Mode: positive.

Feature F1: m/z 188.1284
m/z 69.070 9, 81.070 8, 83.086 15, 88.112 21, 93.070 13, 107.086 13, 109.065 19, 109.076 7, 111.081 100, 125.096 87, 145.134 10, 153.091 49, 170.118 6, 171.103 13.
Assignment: Ion formula C9H18NO3+; adduct and structure open. Likely class: Lactones. (p = 1.00). Elutes at 142 s.

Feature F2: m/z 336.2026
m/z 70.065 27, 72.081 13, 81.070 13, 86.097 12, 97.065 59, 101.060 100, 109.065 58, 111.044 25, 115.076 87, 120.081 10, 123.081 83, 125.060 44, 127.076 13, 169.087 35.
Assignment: Ion formula C15H30NO7+; adduct and structure open. (p = 0.91). Elutes at 144 s.

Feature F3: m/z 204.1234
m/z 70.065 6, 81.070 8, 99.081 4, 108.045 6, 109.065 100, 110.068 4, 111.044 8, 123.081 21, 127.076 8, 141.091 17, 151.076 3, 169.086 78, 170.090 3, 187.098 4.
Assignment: Ion formula C9H18NO4+; adduct and structure open. Likely class: Lactones. (p = 1.00). Elutes at 136 s.

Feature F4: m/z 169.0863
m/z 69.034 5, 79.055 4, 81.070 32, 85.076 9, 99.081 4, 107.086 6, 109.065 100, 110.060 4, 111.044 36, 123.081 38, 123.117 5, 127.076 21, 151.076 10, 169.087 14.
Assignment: Ion formula C9H13O3+; adduct and structure open. (p = 1.00). Elutes at 137 s.

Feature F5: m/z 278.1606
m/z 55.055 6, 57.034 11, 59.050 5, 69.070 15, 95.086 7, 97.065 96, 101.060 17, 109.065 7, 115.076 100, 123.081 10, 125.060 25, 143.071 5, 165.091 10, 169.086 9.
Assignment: C12H24NO6+; most likely C12H20O6 as [M+NH4]+. No structure assigned. (p = 0.92). Elutes at 138 s.

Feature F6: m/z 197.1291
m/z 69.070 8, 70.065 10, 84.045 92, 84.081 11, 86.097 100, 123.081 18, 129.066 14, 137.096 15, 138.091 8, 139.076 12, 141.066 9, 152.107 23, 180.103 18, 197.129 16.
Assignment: Ion formula C10H17N2O2+; adduct and structure open. (p = 0.98). Elutes at 136 s.

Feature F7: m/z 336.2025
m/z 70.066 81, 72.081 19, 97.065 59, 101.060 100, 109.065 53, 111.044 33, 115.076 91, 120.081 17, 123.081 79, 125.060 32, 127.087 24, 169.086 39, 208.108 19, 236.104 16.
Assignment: Ion formula C15H30NO7+; adduct and structure open. (p = 0.91). Elutes at 136 s.

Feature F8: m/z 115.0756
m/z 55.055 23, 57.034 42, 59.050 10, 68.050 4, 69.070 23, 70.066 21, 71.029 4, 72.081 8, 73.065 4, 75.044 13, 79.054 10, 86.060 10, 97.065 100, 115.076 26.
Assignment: Level 4: C6H11O2+. Co-elutes with F5, which gives this ion as a fragment: possibly formed in the source. Elutes at 137 s.

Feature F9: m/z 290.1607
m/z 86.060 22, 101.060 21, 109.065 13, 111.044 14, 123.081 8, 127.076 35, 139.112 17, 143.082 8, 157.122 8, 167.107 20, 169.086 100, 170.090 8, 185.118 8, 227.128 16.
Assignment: Ion formula C13H24NO6+; adduct and structure open. (p = 0.99). Elutes at 142 s.

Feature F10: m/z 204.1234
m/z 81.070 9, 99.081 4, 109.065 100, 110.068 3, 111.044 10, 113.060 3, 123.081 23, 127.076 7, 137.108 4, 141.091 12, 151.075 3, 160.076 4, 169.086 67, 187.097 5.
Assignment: Ion formula C9H18NO4+; adduct and structure open. Likely class: Lactones. (p = 1.00). Elutes at 142 s.

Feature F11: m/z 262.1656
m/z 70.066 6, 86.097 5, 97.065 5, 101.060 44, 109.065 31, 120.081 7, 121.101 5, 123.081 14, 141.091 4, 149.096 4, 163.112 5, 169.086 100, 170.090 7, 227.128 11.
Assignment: C12H24NO5+; most likely C12H20O5 as [M+NH4]+. No structure assigned. (p = 0.97). Elutes at 136 s.

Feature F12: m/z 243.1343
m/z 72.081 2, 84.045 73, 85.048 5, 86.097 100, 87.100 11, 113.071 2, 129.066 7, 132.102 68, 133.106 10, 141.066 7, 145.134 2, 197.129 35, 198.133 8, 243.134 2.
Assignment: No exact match. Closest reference: Pyroglutamylvaline, CC(C)C(NC(=O)C1CCC(=O)N1)C(=O)O ([M+H]+ 229.1183), shifted by +14.0157 (+CH2). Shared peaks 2, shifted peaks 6. Likely C11H18N2O4, observed as [M+H]+. Reads as one more CH2 (methylated form or homolog). The formula is firmer than the structure. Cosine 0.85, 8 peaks. Elutes at 137 s.

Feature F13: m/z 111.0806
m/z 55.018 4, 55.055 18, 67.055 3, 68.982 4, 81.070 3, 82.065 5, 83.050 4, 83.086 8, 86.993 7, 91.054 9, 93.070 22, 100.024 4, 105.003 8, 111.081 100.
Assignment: Ion formula C7H11O+; adduct and structure open. (p = 1.00). Elutes at 136 s.

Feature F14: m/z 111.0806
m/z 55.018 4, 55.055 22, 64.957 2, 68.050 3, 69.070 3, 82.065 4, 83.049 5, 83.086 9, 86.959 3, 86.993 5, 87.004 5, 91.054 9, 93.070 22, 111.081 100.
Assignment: Ion formula C7H11O+; adduct and structure open. (p = 0.99). Elutes at 142 s.

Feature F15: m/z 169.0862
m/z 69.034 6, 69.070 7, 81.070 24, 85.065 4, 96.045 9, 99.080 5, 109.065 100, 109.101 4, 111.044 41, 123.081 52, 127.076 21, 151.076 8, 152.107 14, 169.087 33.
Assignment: Ion formula C9H13O3+; adduct and structure open. (p = 1.00). Elutes at 142 s.

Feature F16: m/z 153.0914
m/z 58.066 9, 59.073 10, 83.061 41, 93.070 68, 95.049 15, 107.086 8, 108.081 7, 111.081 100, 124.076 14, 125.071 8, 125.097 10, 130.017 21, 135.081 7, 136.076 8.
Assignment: Ion formula C9H13O2+; adduct and structure open. (p = 0.99). Elutes at 140 s.

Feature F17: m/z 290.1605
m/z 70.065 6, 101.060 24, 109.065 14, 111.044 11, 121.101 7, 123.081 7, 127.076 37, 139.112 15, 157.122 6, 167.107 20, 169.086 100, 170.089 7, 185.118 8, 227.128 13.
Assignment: C13H24NO6+; most likely C13H20O6 as [M+NH4]+. No structure assigned. (p = 0.92). Elutes at 137 s.
Candidates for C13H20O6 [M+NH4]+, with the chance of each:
- 6,8-dioxotridecanedioic acid, O=C(O)CCCCC(=O)CC(=O)CCCCC(=O)O: 5%
- CCC1CC(=O)OC(C)CC(=O)OC(C)CC(=O)O1: 3%
- CC(C)(CC(=O)CC(=O)CC(C)(C)C(=O)O)C(=O)O (in silico): 3%
- none of these: 89%

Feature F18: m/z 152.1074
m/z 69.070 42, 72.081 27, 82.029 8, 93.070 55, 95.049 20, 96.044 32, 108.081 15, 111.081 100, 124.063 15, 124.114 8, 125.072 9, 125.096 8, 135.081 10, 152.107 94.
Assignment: Ion formula C9H14NO+; adduct and structure open. (p = 0.98). Elutes at 143 s.

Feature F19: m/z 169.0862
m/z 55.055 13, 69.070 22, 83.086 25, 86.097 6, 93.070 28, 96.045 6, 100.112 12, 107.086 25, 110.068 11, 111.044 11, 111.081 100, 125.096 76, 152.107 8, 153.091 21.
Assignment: Ion formula C9H13O3+; adduct and structure open. (p = 1.00). Elutes at 144 s.

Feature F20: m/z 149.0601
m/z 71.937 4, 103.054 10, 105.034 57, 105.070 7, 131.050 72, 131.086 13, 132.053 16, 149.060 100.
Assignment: C9H9O2+; most likely C9H8O2 as [M+H]+. No structure assigned. (p = 0.98). Elutes at 141 s.

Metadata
Source: Homo sapiens
MS platform: Q Exactive
Method: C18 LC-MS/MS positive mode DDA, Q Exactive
Treatment: hydrogen peroxide bleaching
Material: tooth crown (enamel and dentin)
Title: phase 3 300 human teeth samples
Repository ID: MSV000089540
